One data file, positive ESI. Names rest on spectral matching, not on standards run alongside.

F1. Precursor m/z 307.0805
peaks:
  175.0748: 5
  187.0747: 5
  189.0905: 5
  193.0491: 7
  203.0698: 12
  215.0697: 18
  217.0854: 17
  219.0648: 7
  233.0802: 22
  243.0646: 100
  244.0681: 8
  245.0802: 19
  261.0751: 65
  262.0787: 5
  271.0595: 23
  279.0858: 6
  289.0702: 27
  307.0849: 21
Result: Composition C15H15O7+; not identified further. Retention time: 4.4 min.

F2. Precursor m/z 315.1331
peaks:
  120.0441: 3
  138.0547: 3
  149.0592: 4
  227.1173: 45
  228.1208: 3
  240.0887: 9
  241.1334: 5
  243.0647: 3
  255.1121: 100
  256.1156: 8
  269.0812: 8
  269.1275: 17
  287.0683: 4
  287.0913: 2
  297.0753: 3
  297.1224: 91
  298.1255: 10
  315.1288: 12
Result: Ion C17H19N2O4+, likely [M+H]+ of C17H18N2O4; structure open. Retention time: 4.2 min.

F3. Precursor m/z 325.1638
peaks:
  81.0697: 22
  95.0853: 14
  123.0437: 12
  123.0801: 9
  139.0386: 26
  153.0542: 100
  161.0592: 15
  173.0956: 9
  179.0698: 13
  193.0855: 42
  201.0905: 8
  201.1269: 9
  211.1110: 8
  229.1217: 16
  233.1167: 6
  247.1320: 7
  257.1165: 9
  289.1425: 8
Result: Fragment formulas: 193.0855 C11H13O3+, 153.0542 C8H9O3+, 139.0386 C7H7O3+. Ion C17H25O6+, likely [M+H]+ of C17H24O6; structure open. Retention time: 4.2 min.

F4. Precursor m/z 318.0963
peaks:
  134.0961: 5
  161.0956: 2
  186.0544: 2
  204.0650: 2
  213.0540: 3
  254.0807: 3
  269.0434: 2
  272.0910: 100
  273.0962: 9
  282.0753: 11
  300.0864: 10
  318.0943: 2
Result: Fragments: 300.0864 C16H14NO5+, 282.0753 C16H12NO4+, 272.0910 C15H14NO4+, 134.0961 C9H12N+. Ion C16H16NO6+, likely [M+H]+ of C16H15NO6; structure open. Retention time: 4.2 min.

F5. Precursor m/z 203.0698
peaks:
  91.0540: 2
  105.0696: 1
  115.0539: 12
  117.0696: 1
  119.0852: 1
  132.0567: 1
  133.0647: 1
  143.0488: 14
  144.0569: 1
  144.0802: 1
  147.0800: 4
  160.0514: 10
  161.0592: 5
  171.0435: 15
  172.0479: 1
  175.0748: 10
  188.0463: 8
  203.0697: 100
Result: Composition C12H11O3+; not identified further. Retention time: 4.4 min.

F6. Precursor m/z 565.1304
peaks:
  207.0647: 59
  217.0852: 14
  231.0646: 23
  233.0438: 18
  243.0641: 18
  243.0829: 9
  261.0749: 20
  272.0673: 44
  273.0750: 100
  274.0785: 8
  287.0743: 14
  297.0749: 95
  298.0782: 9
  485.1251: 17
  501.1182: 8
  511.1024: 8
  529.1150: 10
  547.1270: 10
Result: Unassigned. Retention time: 4.2 min.

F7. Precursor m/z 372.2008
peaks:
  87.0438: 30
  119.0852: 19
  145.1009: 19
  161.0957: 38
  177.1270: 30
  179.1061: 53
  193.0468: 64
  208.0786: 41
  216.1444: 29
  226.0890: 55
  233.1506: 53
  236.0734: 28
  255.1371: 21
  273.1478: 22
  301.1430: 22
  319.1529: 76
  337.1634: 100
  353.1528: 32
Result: Ion C18H30NO7+, likely [M+NH4]+ of C18H26O7; structure open. Retention time: 4.4 min.

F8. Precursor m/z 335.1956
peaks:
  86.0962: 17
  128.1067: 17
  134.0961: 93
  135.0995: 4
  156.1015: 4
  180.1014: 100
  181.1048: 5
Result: Ion C18H27N2O4+, likely [M+H]+ of C18H26N2O4; structure open. Likely class: Carboxylic acids and derivatives. Retention time: 4.4 min.
Ranked candidates for C18H26N2O4 [M+H]+: Simplicilliumtide H, CCC(C)C(NC(C)=O)C(=O)N(C)C(Cc1ccccc1)C(=O)O (0.24); CC(=O)NC(CC(C)C)C(=O)N(C)C(Cc1ccccc1)C(=O)O (in silico) (0.06); not listed (0.70)

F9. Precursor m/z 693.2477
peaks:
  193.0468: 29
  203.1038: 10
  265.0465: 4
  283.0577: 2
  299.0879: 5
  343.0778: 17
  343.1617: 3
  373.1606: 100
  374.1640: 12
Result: No annotation. Retention time: 4.3 min.

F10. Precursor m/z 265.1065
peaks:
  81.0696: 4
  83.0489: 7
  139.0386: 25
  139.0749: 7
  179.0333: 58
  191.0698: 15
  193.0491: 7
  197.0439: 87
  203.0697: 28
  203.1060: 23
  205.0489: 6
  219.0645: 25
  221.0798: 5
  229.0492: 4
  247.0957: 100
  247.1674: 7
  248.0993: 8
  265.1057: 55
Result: Composition C14H17O5+; not identified further. Retention time: 4.3 min.

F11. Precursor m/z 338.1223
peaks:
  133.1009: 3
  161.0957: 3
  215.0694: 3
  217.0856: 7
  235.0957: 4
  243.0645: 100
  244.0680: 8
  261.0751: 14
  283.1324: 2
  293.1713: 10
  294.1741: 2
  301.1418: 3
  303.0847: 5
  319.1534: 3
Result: Peaks explained: 303.0847 C16H15O6+, 261.0751 C14H13O5+, 243.0645 C14H11O4+, 217.0856 C13H13O3+. Ion C16H20NO7+, likely [M+NH4]+ of C16H16O7; structure open. Retention time: 4.3 min.

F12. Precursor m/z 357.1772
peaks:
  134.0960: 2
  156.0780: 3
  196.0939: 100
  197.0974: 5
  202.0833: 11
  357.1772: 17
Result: Ion C18H26N2NaO4+, likely [M+Na]+ of C18H26N2O4; structure open. Retention time: 4.4 min.
Ranked candidates for C18H26N2O4 [M+Na]+: Simplicilliumtide H, CCC(C)C(NC(C)=O)C(=O)N(C)C(Cc1ccccc1)C(=O)O (0.28); CC(=O)NC(CC(C)C)C(=O)N(C)C(Cc1ccccc1)C(=O)O (in silico) (0.10); CC(NC(=O)C(C)(C)C)C(=O)N(C)C(Cc1ccccc1)C(=O)O (0.06); not listed (0.56)

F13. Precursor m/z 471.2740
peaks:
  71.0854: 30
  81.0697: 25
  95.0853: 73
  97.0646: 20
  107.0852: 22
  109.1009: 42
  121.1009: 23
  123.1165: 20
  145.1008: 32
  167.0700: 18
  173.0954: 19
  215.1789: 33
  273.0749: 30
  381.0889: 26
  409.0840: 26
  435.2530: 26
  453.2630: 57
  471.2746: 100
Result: Assigned ions: 453.2630 C28H37O5+, 95.0853 C7H11+. Composition C28H39O6+; not identified further. Retention time: 4.4 min.
Ranked candidates for C28H38O6 [M+H]+: Asperfloketal B, Cc1c2c(cc3c1C(O)C1OC(=O)CC4C(C)C5OC3(OC5C(C)C(C)C)C41C)CC(O)CC2 (0.09); Eremoxylarin A, C=C(C=O)C1CC2(C)C(=CC1=O)C(OC(=O)C=CC(C)=CC(C)CC(C)CC)CCC2C(=O)O (0.09); not listed (0.82)

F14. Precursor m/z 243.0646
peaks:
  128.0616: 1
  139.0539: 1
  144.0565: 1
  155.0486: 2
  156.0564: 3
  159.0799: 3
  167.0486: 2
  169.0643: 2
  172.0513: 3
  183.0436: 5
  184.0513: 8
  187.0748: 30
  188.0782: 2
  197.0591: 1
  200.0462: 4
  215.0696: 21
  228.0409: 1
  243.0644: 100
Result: Composition C14H11O4+; not identified further. May be an in-source fragment of F11. Retention time: 4.2 min.

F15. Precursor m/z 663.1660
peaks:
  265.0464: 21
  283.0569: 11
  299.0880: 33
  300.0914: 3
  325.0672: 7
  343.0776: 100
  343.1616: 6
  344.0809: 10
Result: Composition C32H32NaO14+; not identified further. Retention time: 4.3 min.

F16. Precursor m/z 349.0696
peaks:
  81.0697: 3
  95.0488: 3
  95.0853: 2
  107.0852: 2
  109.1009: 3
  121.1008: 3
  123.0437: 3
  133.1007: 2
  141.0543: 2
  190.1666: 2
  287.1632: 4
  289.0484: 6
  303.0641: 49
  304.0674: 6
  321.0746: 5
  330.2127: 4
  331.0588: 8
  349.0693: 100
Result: Fragment formulas: 331.0588 C20H11O5+, 321.0746 C19H13O5+, 303.0641 C19H11O4+. Composition C20H13O6+; not identified further. Retention time: 4.5 min.

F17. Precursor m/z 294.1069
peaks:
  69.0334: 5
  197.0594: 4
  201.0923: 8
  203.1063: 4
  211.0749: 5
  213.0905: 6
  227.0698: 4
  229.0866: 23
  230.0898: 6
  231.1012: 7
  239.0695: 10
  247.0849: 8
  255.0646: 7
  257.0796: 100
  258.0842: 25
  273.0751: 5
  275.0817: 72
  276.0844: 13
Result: No annotation. Retention time: 4.2 min.

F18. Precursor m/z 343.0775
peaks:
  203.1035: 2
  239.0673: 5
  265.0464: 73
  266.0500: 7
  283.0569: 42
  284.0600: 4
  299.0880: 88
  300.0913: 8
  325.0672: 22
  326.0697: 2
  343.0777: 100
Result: Peaks explained: 299.0880 C15H16NaO5+, 283.0569 C14H12NaO5+, 265.0464 C14H10NaO4+. Ion C16H16NaO7+, likely [M+Na]+ of C16H16O7; structure open. Retention time: 4.3 min.

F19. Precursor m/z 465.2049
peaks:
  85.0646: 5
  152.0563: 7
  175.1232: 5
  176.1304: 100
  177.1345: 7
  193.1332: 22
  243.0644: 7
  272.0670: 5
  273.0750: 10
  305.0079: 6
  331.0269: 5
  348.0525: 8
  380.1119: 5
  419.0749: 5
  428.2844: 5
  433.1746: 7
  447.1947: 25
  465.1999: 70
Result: Not annotated. Retention time: 4.2 min.

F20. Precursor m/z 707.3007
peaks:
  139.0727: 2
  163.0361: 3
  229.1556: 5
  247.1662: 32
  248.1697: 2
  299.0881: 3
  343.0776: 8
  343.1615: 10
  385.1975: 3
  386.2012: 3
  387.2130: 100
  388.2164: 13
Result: Unassigned. Retention time: 4.3 min.

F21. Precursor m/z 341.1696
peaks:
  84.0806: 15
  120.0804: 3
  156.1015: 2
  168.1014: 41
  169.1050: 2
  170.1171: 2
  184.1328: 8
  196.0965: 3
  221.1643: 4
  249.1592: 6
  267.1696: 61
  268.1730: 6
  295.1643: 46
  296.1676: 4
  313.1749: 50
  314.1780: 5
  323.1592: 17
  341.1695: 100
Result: Composition C16H25N2O6+; not identified further. Retention time: 4.2 min.

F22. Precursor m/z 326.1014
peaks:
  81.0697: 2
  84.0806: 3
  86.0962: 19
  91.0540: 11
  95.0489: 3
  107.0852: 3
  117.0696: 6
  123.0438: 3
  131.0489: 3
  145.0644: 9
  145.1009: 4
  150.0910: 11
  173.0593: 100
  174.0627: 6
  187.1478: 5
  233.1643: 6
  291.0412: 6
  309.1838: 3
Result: Composition C18H16NO5+; not identified further. Likely class: Benzene and substituted derivatives. Retention time: 4.3 min.

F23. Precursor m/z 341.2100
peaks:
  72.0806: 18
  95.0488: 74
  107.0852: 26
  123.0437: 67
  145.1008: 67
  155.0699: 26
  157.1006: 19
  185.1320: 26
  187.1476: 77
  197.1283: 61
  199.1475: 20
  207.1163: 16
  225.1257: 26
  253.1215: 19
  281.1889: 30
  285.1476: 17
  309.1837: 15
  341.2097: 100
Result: Assigned ions: 187.1476 C14H19+, 123.0437 C7H7O2+, 95.0488 C6H7O+. Composition C22H29O3+; not identified further. Retention time: 4.4 min.

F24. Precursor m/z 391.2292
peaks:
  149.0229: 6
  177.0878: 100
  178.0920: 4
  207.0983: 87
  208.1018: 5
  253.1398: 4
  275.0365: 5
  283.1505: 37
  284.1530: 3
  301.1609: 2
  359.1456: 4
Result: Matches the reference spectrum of Hexa(methoxymethyl)melamine. Formula C15H30N6O6, ion [M+H]+, structure COCN(COC)c1nc(N(COC)COC)nc(N(COC)COC)n1. Regioisomers cannot be ruled out by MS2. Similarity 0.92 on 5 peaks. Retention time: 4.4 min.

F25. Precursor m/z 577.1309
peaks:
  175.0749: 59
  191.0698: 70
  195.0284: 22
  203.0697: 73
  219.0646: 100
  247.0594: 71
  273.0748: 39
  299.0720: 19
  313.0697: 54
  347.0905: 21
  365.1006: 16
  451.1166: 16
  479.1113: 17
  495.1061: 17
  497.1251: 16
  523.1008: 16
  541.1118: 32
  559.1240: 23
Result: Ion C30H25O12+, likely [M+H]+ of C30H24O12; structure open. Retention time: 4.4 min.

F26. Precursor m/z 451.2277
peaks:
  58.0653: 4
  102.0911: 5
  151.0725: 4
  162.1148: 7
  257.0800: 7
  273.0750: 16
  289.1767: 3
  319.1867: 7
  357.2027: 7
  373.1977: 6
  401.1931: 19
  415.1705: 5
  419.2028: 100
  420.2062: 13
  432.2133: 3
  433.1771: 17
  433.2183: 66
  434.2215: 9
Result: Ion C22H36NaO8+, likely [M+Na]+ of C22H36O8; structure open. Retention time: 4.2 min.

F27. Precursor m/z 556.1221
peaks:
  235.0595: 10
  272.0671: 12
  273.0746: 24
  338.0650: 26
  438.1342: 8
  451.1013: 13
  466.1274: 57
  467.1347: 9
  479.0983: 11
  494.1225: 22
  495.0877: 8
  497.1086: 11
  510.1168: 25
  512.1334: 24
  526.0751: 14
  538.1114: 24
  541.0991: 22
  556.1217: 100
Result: Ion C30H22NO10+, likely [M+H]+ of C30H21NO10; structure open. Retention time: 4.3 min.

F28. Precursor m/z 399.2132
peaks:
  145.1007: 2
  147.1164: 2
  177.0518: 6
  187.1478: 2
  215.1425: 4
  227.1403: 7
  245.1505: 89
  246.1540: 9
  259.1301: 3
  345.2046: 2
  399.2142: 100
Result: Ion C22H32NaO5+, likely [M+Na]+ of C22H32O5; structure open. Retention time: 4.4 min.

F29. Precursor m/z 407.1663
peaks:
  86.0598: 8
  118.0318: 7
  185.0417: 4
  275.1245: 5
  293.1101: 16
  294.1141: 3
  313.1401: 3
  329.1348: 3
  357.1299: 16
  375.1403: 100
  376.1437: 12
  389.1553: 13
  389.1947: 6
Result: Fragment formulas: 389.1553 C19H26NaO7+, 375.1403 C18H24NaO7+, 275.1245 C14H20NaO4+. Ion C19H28NaO8+, likely [M+Na]+ of C19H28O8; structure open. Retention time: 4.2 min.

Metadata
Sample origin: Alternaria
MS platform: Q Exactive
Sample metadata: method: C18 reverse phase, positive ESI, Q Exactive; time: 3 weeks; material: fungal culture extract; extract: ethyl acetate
Data set: Chemical and Genetic Fungal Diversity
